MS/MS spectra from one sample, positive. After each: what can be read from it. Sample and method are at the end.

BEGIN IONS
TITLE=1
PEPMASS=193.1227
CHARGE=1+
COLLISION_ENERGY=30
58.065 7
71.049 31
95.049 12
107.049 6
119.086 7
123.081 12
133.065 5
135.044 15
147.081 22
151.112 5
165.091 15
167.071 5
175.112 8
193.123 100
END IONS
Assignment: C12H17O2+; most likely C12H16O2 as [M+H]+. No structure assigned. tR 366 s.
Ranked candidates for C12H16O2 [M+H]+: 1-(4-ethoxyphenyl)-2-methylpropan-1-one, CCOc1ccc(C(=O)C(C)C)cc1 16%; 1-(4-ethoxyphenyl)butan-1-one, CCCC(=O)c1ccc(OCC)cc1 10%; none of these 74%
Peak formulas, by exact mass: m/z 71.049 C4H7O+ loss of C8H10O; m/z 95.049 C6H7O+ loss of C6H10O; m/z 107.049 C7H7O+ loss of C5H10O; m/z 119.086 C9H11+ loss of C3H6O2; m/z 123.081 C8H11O+ loss of C4H6O; m/z 133.065 C9H9O+ loss of C3H8O; m/z 135.044 C8H7O2+ loss of C4H10; m/z 147.081 C10H11O+ loss of C2H6O; m/z 151.112 C10H15O+ loss of C2H2O; m/z 165.091 C10H13O2+ loss of C2H4; m/z 175.112 C12H15O+ loss of H2O; m/z 193.123 C12H17O2+ (precursor)

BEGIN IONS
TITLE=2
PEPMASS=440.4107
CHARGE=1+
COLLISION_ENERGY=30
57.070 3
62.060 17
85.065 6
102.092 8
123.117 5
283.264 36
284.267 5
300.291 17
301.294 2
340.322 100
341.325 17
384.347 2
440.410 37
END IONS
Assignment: C27H54NO3+; most likely C27H53NO3 as [M+H]+. No structure assigned. tR 372 s.
Ranked candidates for C27H53NO3 [M+H]+: CCCCCCCCCCCCCCCC(=O)OCCN1C(C)(C)CC(O)CC1(C)C (in silico) 20%; none of these 80%
Peak formulas, by exact mass: m/z 62.060 C2H8NO+; m/z 85.065 C5H9O+; m/z 102.092 C5H12NO+; m/z 123.117 C9H15+; m/z 283.264 C18H35O2+ loss of C9H19NO; m/z 300.291 C18H38NO2+ loss of C9H16O; m/z 340.322 C21H42NO2+ loss of C6H12O; m/z 440.410 C27H54NO3+ (precursor)

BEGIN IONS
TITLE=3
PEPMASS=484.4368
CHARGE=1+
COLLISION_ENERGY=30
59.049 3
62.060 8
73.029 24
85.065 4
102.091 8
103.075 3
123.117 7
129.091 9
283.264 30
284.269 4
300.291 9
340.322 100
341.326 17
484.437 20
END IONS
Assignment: Best ion formula, uncertain: C29H58NO4+. tR 373 s.
Peak formulas, by exact mass: m/z 62.060 C2H8NO+; m/z 73.029 C3H5O2+; m/z 85.065 C5H9O+; m/z 102.091 C5H12NO+; m/z 123.117 C9H15+; m/z 129.091 C7H13O2+; m/z 283.264 C18H35O2+; m/z 340.322 C21H42NO2+ loss of C8H16O2; m/z 484.437 C29H58NO4+ (precursor)

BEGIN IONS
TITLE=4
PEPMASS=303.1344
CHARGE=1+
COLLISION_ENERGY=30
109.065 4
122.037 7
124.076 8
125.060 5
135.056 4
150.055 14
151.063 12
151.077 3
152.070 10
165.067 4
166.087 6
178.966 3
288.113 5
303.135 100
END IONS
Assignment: Ion formula C16H19N2O4+; adduct and structure open. tR 357 s.
Peak formulas, by exact mass: m/z 109.065 C7H9O+ loss of C9H10N2O3; m/z 122.037 C7H6O2+•; m/z 124.076 C7H10NO+ loss of C9H9NO3; m/z 125.060 C7H9O2+ loss of C9H10N2O2; m/z 135.056 C7H7N2O+ loss of C9H12O3; m/z 150.055 C8H8NO2+ loss of C8H11NO2; m/z 151.063 C8H9NO2+•; m/z 152.070 C8H10NO2+ loss of C8H9NO2; m/z 165.067 C8H9N2O2+ loss of C8H10O2; m/z 166.087 C9H12NO2+ loss of C7H7NO2; m/z 303.135 C16H19N2O4+ (precursor)

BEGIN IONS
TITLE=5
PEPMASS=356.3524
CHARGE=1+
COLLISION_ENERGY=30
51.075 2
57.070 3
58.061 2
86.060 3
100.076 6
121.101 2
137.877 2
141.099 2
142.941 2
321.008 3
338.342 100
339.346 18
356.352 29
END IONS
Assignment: C22H46NO2+; most likely C22H45NO2 as [M+H]+. No structure assigned. tR 378 s.
Peak formulas, by exact mass: m/z 100.076 C5H10NO+; m/z 338.342 C22H44NO+ loss of H2O; m/z 356.352 C22H46NO2+ (precursor)

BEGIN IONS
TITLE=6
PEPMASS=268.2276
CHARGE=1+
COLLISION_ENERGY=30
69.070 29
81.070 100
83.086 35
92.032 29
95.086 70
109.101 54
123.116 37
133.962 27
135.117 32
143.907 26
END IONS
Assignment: Ion formula C16H30NO2+; adduct and structure open. tR 357 s.
Peak formulas, by exact mass: m/z 69.070 C5H9+ loss of C11H21NO2; m/z 81.070 C6H9+ loss of C10H21NO2; m/z 83.086 C6H11+ loss of C10H19NO2; m/z 95.086 C7H11+ loss of C9H19NO2; m/z 109.101 C8H13+ loss of C8H17NO2; m/z 123.116 C9H15+ loss of C7H15NO2; m/z 135.117 C10H15+ loss of C6H15NO2

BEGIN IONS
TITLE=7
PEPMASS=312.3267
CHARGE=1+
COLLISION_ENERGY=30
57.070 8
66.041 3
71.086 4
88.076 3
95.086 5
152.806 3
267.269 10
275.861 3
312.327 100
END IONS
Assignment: Ion formula C20H42NO+; adduct and structure open. tR 361 s.
Peak formulas, by exact mass: m/z 57.070 C4H9+; m/z 71.086 C5H11+; m/z 88.076 C4H10NO+; m/z 95.086 C7H11+; m/z 267.269 C18H35O+ loss of C2H7N; m/z 312.327 C20H42NO+ (precursor)

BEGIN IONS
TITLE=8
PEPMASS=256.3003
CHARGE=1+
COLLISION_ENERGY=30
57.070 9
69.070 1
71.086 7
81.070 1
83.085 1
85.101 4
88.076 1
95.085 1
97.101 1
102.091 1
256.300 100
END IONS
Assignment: Ion formula C17H38N+; adduct and structure open. tR 360 s.
Peak formulas, by exact mass: m/z 57.070 C4H9+ loss of C13H29N; m/z 69.070 C5H9+ loss of C12H29N; m/z 71.086 C5H11+ loss of C12H27N; m/z 83.085 C6H11+ loss of C11H27N; m/z 85.101 C6H13+ loss of C11H25N; m/z 97.101 C7H13+ loss of C10H25N; m/z 256.300 C17H38N+ (precursor)

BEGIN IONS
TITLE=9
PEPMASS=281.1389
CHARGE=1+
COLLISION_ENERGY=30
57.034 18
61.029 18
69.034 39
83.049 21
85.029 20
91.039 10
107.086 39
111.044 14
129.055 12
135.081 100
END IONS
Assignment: Ion formula C15H21O5+; adduct and structure open. tR 351 s.
Ranked candidates for C15H22O6 [M+H-H2O]+: Cc1ccc(C2OC(CO)C(O)C(C(O)CO)O2)cc1C 27%; Cc1ccc(C2OCC(O)C(C(O)C(O)CO)O2)cc1C 9%; Cc1ccc(C2OCC(O)C(C(O)C(O)CO)O2)c(C)c1 7%; none of these 57%
Peak formulas, by exact mass: m/z 57.034 C3H5O+; m/z 61.029 C2H5O2+; m/z 69.034 C4H5O+; m/z 83.049 C5H7O+ loss of C10H14O4; m/z 85.029 C4H5O2+ loss of C11H16O3; m/z 91.039 C3H7O3+ loss of C12H14O2; m/z 107.086 C8H11+ loss of C7H10O5; m/z 111.044 C6H7O2+ loss of C9H14O3; m/z 129.055 C6H9O3+ loss of C9H12O2; m/z 135.081 C9H11O+ loss of C6H10O4

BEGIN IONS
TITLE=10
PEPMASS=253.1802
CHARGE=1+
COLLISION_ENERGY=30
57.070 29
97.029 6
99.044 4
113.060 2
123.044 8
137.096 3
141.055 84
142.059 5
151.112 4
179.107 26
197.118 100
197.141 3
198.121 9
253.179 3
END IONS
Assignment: Ion formula C15H25O3+; adduct and structure open. tR 376 s.
Peak formulas, by exact mass: m/z 57.070 C4H9+ loss of C11H16O3; m/z 97.029 C5H5O2+ loss of C10H20O; m/z 123.044 C7H7O2+ loss of C8H18O; m/z 141.055 C7H9O3+ loss of C8H16; m/z 179.107 C11H15O2+ loss of C4H10O; m/z 197.118 C11H17O3+ loss of C4H8; m/z 253.179 C15H25O3+ (precursor)

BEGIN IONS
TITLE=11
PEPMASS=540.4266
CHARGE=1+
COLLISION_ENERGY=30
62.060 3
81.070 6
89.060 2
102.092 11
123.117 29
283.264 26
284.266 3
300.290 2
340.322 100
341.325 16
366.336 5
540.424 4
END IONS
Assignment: Ion formula C31H58NO6+; adduct and structure open. Likely class: Fatty Acyls. tR 378 s.
Peak formulas, by exact mass: m/z 81.070 C6H9+; m/z 102.092 C5H12NO+; m/z 123.117 C9H15+; m/z 283.264 C18H35O2+; m/z 340.322 C21H42NO2+; m/z 540.424 C31H58NO6+ (precursor)

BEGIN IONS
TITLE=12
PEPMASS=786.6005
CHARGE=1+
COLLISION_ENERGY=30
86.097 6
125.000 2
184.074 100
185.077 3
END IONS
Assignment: Ion formula C44H85NO8P+; adduct and structure open. tR 379 s.
Peak formulas, by exact mass: m/z 86.097 C5H12N+; m/z 184.074 C5H15NO4P+

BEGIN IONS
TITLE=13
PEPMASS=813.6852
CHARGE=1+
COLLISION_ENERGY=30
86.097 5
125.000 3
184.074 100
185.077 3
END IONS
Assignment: [M+H]+ of SM 42:2;O2, C47H93N2O6P. tR 373 s.
Peak formulas, by exact mass: m/z 86.097 C5H12N+; m/z 184.074 C5H15NO4P+

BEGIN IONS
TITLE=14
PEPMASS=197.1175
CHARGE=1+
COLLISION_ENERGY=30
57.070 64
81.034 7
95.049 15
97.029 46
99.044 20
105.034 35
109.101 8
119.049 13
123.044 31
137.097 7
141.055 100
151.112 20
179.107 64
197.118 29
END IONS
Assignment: Ion formula C11H17O3+; adduct and structure open. tR 377 s.
Peak formulas, by exact mass: m/z 57.070 C4H9+ loss of C7H8O3; m/z 81.034 C5H5O+ loss of C6H12O2; m/z 95.049 C6H7O+ loss of C5H10O2; m/z 97.029 C5H5O2+ loss of C6H12O; m/z 99.044 C5H7O2+ loss of C6H10O; m/z 105.034 C7H5O+ loss of C4H12O2; m/z 109.101 C8H13+ loss of C3H4O3; m/z 119.049 C8H7O+ loss of C3H10O2; m/z 123.044 C7H7O2+ loss of C4H10O; m/z 137.097 C9H13O+ loss of C2H4O2; m/z 141.055 C7H9O3+ loss of C4H8; m/z 151.112 C10H15O+ loss of CH2O2; m/z 179.107 C11H15O2+ loss of H2O; m/z 197.118 C11H17O3+ (precursor)

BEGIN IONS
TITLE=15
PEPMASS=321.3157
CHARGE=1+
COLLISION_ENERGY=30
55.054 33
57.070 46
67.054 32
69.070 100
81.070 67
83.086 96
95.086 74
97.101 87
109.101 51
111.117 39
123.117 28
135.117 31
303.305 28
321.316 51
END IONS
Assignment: Ion formula C22H41O+; adduct and structure open. tR 379 s.
Peak formulas, by exact mass: m/z 55.054 C4H7+; m/z 57.070 C4H9+; m/z 67.054 C5H7+; m/z 69.070 C5H9+; m/z 81.070 C6H9+; m/z 83.086 C6H11+; m/z 95.086 C7H11+; m/z 97.101 C7H13+; m/z 109.101 C8H13+; m/z 111.117 C8H15+; m/z 123.117 C9H15+ loss of C13H26O; m/z 135.117 C10H15+ loss of C12H26O; m/z 303.305 C22H39+ loss of H2O; m/z 321.316 C22H41O+ (precursor)

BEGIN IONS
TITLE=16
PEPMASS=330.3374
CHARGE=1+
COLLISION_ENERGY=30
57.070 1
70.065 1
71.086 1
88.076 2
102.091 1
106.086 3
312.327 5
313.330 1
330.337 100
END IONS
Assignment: Ion formula C20H44NO2+; adduct and structure open. Possibly formed in the source. tR 351 s.
Peak formulas, by exact mass: m/z 57.070 C4H9+; m/z 71.086 C5H11+; m/z 312.327 C20H42NO+ loss of H2O; m/z 330.337 C20H44NO2+ (precursor)

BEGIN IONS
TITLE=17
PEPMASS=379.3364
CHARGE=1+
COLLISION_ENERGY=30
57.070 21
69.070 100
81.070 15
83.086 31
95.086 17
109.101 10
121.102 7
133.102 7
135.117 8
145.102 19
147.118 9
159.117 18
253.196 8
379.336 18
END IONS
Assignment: Ion formula C28H43+; adduct and structure open. Likely class: Steroids and steroid derivatives. tR 372 s.
Ranked candidates: Ergosterol, CC(C)C(C)C=CC(C)C1CCC2C3=CC=C4CC(O)CCC4(C)C3CCC21C as [M+H-H2O]+ 26%; CC(C)C(C)C=CC(C)C1CCC2C3C(O)C=C4CC(O)CCC4(C)C3CCC12C as [M+H-2H2O]+ 8%; CC1=C(C=CC2=CCCC3(C)C2CCC3C(C)C=CC(C)C(C)C)CC(O)CC1 as [M+H-H2O]+ 4%; ergosta-7,22-diene-3beta,6beta-diol, CC(C)C(C)C=CC(C)C1CCC2C3=CC(O)C4CC(O)CCC4(C)C3CCC21C as [M+H-2H2O]+ 3%; none of these 59%
Peak formulas, by exact mass: m/z 57.070 C4H9+; m/z 69.070 C5H9+; m/z 81.070 C6H9+; m/z 83.086 C6H11+; m/z 95.086 C7H11+; m/z 109.101 C8H13+; m/z 121.102 C9H13+; m/z 133.102 C10H13+; m/z 135.117 C10H15+; m/z 145.102 C11H13+; m/z 147.118 C11H15+; m/z 159.117 C12H15+; m/z 253.196 C19H25+ loss of C9H18; m/z 379.336 C28H43+ (precursor)

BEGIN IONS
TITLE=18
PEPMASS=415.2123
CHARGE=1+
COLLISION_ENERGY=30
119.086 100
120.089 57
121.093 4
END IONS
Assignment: Ion formula C24H31O6+; adduct and structure open. tR 351 s.
Ranked candidates for C24H30O6 [M+H]+: Austinoneol, C=C1C2(C)CC3=C(C)C4(C=CC(=O)OC4(C)C)CCC3(C)C1(C(=O)OC)C(=O)C2O 10%; none of these 90%
Peak formulas, by exact mass: m/z 119.086 C9H11+

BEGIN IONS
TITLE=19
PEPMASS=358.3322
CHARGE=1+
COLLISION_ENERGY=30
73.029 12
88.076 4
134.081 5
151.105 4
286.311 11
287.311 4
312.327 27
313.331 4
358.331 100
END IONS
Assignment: Ion formula C21H44NO3+; adduct and structure open. tR 358 s.
Peak formulas, by exact mass: m/z 73.029 C3H5O2+; m/z 88.076 C4H10NO+; m/z 134.081 C5H12NO3+; m/z 286.311 C18H40NO+ loss of C3H4O2; m/z 312.327 C20H42NO+ loss of CH2O2; m/z 358.331 C21H44NO3+ (precursor)

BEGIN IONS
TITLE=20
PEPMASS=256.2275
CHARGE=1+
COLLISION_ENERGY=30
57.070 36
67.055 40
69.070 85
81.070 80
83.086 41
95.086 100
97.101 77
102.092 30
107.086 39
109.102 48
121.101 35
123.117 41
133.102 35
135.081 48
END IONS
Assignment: Ion formula C15H30NO2+; adduct and structure open. tR 352 s.
Peak formulas, by exact mass: m/z 57.070 C4H9+ loss of C11H21NO2; m/z 67.055 C5H7+ loss of C10H23NO2; m/z 69.070 C5H9+ loss of C10H21NO2; m/z 81.070 C6H9+ loss of C9H21NO2; m/z 83.086 C6H11+ loss of C9H19NO2; m/z 95.086 C7H11+ loss of C8H19NO2; m/z 97.101 C7H13+ loss of C8H17NO2; m/z 107.086 C8H11+ loss of C7H19NO2; m/z 109.102 C8H13+ loss of C7H17NO2; m/z 121.101 C9H13+ loss of C6H17NO2; m/z 123.117 C9H15+ loss of C6H15NO2; m/z 133.102 C10H13+ loss of C5H17NO2; m/z 135.081 C9H11O+ loss of C6H19NO

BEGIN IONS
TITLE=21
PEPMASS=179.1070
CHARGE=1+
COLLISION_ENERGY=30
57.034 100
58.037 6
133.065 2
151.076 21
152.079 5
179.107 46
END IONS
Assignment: Ion formula C11H15O2+; adduct and structure open. tR 349 s.
Peak formulas, by exact mass: m/z 57.034 C3H5O+ loss of C8H10O; m/z 151.076 C9H11O2+ loss of C2H4; m/z 179.107 C11H15O2+ (precursor)

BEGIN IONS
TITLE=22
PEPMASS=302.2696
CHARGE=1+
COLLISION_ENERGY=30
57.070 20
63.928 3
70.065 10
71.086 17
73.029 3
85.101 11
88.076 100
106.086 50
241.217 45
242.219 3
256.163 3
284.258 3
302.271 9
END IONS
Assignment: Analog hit: Lauryl diethanolamide | CCCCCCCCCCCC(=O)N(CCO)CCO | [M+H]+ | delta +14.0157 | +CH2. That gives C17H35NO3 ([M+H]+). Most simply one more CH2 (methylated form or homolog), position undetermined. Treat the relationship as a lead only. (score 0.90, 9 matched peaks). tR 368 s.
Peak formulas, by exact mass: m/z 57.070 C4H9+; m/z 70.065 C4H8N+; m/z 71.086 C5H11+; m/z 73.029 C3H5O2+; m/z 85.101 C6H13+; m/z 88.076 C4H10NO+; m/z 106.086 C4H12NO2+ loss of C13H24O; m/z 241.217 C15H29O2+ loss of C2H7NO; m/z 284.258 C17H34NO2+ loss of H2O; m/z 302.271 C17H36NO3+ (precursor)

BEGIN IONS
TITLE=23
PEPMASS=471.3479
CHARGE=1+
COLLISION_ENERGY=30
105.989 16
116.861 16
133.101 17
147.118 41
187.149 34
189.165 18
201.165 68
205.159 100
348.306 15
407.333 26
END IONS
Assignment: C30H47O4+; most likely C30H46O4 as [M+H]+. No structure assigned. tR 350 s.
Ranked candidates: Goreishic acid I, CC1=C2C3=CCC4C5(C)CC(O)C(O)C(C)(C)C5CCC4(C)C3(C)CCC2(C(=O)O)CCC1C as [M+H]+ 22%; euscaphic acid, CC1CCC2(C(=O)O)CCC3(C)C(=CCC4C5(C)CC(O)C(O)C(C)(C)C5CCC43C)C2C1(C)O as [M+H-H2O]+ 7%; Virgatic acid, CC1(C)CCC2(C(=O)O)CCC3(C)C(=CCC4C5(C)C(=O)CC(O)C(C)(C)C5CCC43C)C2C1 as [M+H]+ 6%; 3-Oxopomolic acid, CC1CCC2(C(=O)O)CCC3(C)C(=CCC4C5(C)CCC(=O)C(C)(C)C5CCC43C)C2C1(C)O as [M+H]+ 5%; Lantanolic acid, CC1(C)CCC2(C(=O)O)CCC3(C)C(=CCC4C56CCC(O)(OC5)C(C)(C)C6CCC43C)C2C1 as [M+H]+ 4%; none of these 56%
Peak formulas, by exact mass: m/z 133.101 C10H13+; m/z 147.118 C11H15+; m/z 187.149 C14H19+; m/z 189.165 C14H21+; m/z 201.165 C15H21+; m/z 205.159 C14H21O+

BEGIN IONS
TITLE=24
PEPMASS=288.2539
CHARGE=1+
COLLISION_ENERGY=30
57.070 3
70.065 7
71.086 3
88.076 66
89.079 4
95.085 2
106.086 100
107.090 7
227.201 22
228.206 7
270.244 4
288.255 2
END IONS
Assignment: Level 2: Lauryl diethanolamide | C16H33NO3 | [M+H]+ | CCCCCCCCCCCC(=O)N(CCO)CCO Chain, branch and double-bond positions are not determined. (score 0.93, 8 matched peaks). tR 357 s.
Peak formulas, by exact mass: m/z 57.070 C4H9+; m/z 70.065 C4H8N+; m/z 71.086 C5H11+; m/z 88.076 C4H10NO+; m/z 95.085 C7H11+ loss of C9H23NO3; m/z 106.086 C4H12NO2+ loss of C12H22O; m/z 227.201 C14H27O2+ loss of C2H7NO; m/z 270.244 C16H32NO2+ loss of H2O; m/z 288.255 C16H34NO3+ (precursor)

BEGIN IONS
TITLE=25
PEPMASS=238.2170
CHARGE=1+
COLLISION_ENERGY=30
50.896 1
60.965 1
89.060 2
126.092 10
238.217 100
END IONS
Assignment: Ion formula C15H28NO+; adduct and structure open. tR 358 s.
Peak formulas, by exact mass: m/z 126.092 C7H12NO+ loss of C8H16; m/z 238.217 C15H28NO+ (precursor)

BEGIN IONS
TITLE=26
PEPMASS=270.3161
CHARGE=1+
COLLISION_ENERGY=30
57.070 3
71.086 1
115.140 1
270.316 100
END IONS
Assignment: Ion formula C18H40N+; adduct and structure open. Likely class: Organonitrogen compounds. tR 364 s.
Peak formulas, by exact mass: m/z 57.070 C4H9+; m/z 71.086 C5H11+ loss of C13H29N; m/z 270.316 C18H40N+ (precursor)

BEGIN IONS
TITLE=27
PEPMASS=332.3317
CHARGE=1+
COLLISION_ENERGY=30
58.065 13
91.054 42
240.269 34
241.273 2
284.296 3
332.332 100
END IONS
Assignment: Ion formula C23H42N+; adduct and structure open. tR 363 s.
Peak formulas, by exact mass: m/z 58.065 C3H8N+; m/z 91.054 C7H7+; m/z 240.269 C16H34N+ loss of C7H8; m/z 332.332 C23H42N+ (precursor)

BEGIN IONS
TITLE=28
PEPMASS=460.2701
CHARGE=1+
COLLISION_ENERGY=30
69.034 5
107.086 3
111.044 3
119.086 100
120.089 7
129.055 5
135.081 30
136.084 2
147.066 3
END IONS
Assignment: Precursor ion composition C26H38NO6+; no structure assigned. tR 354 s.
Peak formulas, by exact mass: m/z 69.034 C4H5O+; m/z 119.086 C9H11+; m/z 129.055 C6H9O3+; m/z 135.081 C9H11O+

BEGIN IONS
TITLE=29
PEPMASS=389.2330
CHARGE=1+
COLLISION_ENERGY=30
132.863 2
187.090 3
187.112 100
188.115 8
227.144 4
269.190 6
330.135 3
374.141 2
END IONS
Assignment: C23H33O5+; most likely C23H32O5 as [M+H]+. No structure assigned. tR 358 s.
Ranked candidates for C23H32O5 [M+H]+: CC(C)c1ccc2c(c1)C(=O)CC1C(C)(C(=O)OCC(O)CO)CCCC21C (in silico) 6%; CC(C)c1ccc2c(c1)C(=O)CC1C(C)(C(=O)OC(CO)CO)CCCC21C (in silico) 4%; none of these 90%
Peak formulas, by exact mass: m/z 187.112 C13H15O+; m/z 269.190 C19H25O+ loss of C4H8O4

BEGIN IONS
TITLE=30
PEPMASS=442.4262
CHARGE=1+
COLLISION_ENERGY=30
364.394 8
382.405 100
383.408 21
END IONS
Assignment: Ion formula C27H56NO3+; adduct and structure open. tR 367 s.
Peak formulas, by exact mass: m/z 364.394 C25H50N+ loss of C2H6O3; m/z 382.405 C25H52NO+ loss of C2H4O2

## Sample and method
Source: Staphylococcus xylosus
Acquired on: Thermo Orbitrap Exploris 120
Method: positive ion mode
Strain: isolate E63
Group: psychrophile
Treatment: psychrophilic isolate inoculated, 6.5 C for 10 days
Material: sterilized milk culture
This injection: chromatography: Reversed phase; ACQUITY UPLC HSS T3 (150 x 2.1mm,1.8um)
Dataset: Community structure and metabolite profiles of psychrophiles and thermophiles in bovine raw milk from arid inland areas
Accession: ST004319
